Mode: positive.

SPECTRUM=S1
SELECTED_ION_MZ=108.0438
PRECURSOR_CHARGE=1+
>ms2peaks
ion at 50.0145, 100
ion at 53.9966, 69 = C2NO+ loss of C4H6
ion at 53.0384, 53 = C4H5+ loss of C2HNO
ion at 75.0092, 37
ion at 51.0229, 34 = C4H3+ loss of C2H3NO
ion at 67.0399, 27
ion at 68.0111, 20
ion at 64.0158, 19
ion at 55.0169, 18 = C3H3O+ loss of C3H3N
ion at 80.0498, 14 = C5H6N+ loss of CO
ion at 55.9319, 14
ion at 66.0083, 8
ion at 54.0320, 5 = C3H4N+ loss of C3H2O
ion at 65.0361, 4
ion at 52.0179, 3
//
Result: Composition C6H6NO+; not identified further. Estimated probability 1.00. Eluted at 0.4 min.

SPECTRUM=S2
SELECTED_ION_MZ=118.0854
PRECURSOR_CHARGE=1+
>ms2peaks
ion at 58.0650, 100 = C3H8N+ loss of C2H4O2
ion at 56.0463, 46
ion at 63.0219, 16
ion at 55.9344, 11
//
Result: Composition C5H12NO2+; not identified further. Estimated probability 0.98. Eluted at 0.3 min.

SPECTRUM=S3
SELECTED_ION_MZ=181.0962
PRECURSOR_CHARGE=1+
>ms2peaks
ion at 70.0642, 100 = C4H8N+
ion at 68.0490, 23 = C4H6N+
ion at 57.0314, 16
ion at 91.0406, 14
ion at 83.0356, 6
//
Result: Composition C9H13N2O2+; not identified further. Estimated probability 0.97. Eluted at 0.6 min.

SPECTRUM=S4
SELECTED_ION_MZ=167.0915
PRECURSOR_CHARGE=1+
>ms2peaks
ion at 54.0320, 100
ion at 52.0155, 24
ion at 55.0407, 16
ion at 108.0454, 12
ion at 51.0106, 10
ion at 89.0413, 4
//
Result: No annotation. Eluted at 0.4 min.

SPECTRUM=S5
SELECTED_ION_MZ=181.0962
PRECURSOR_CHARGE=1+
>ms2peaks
ion at 70.0638, 100 = C4H8N+
ion at 51.0212, 14 = C4H3+
ion at 53.0372, 11 = C4H5+
ion at 94.0669, 11
ion at 67.0540, 11 = C5H7+
ion at 108.9021, 6
ion at 56.0146, 5
//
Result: Composition C9H13N2O2+; not identified further. Estimated probability 1.00. Eluted at 0.6 min.

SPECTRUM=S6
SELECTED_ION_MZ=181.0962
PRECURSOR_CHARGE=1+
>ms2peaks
ion at 70.0656, 100 = C4H8N+
ion at 53.0385, 14 = C4H5+
ion at 71.0692, 10
ion at 98.0596, 9 = C5H8NO+ loss of C4H5NO
ion at 53.0054, 8
ion at 56.0127, 7 = C2H2NO+
ion at 55.9326, 6
ion at 78.0304, 5
//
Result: Composition C9H13N2O2+; not identified further. Estimated probability 0.99. Eluted at 0.5 min.

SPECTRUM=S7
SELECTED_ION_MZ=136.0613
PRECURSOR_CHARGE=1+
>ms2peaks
ion at 65.0140, 100 = C3HN2+ loss of C2H5N3
ion at 53.0123, 38 = C2HN2+ loss of C3H5N3
ion at 66.0196, 29
ion at 55.0295, 23 = C2H3N2+ loss of C3H3N3
ion at 92.0198, 10
ion at 55.9345, 9
ion at 64.0065, 9
ion at 51.0098, 8
ion at 94.0675, 8
ion at 50.0161, 7
ion at 67.0177, 6
//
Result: Composition C5H6N5+; not identified further. Estimated probability 1.00. Eluted at 0.5 min.

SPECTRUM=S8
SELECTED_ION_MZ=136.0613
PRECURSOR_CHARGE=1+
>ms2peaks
ion at 65.0124, 100 = C3HN2+ loss of C2H5N3
ion at 66.0216, 32
ion at 55.9322, 18
ion at 77.0386, 16
ion at 77.0109, 15
ion at 92.0231, 13 = C4H2N3+ loss of CH4N2
ion at 56.0330, 12
ion at 51.0105, 10
ion at 92.0482, 8
ion at 50.0139, 7
ion at 90.0407, 6
ion at 51.0227, 3
//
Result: Composition C5H6N5+; not identified further. Estimated probability 1.00. Eluted at 0.4 min.

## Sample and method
Organism: Antarctic bacteria
Instrument: Agilent QTOF
Medium: ISP2
Study: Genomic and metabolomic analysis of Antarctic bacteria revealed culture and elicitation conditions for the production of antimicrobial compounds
Keywords: Metabolome, Antarctic, Bacteria
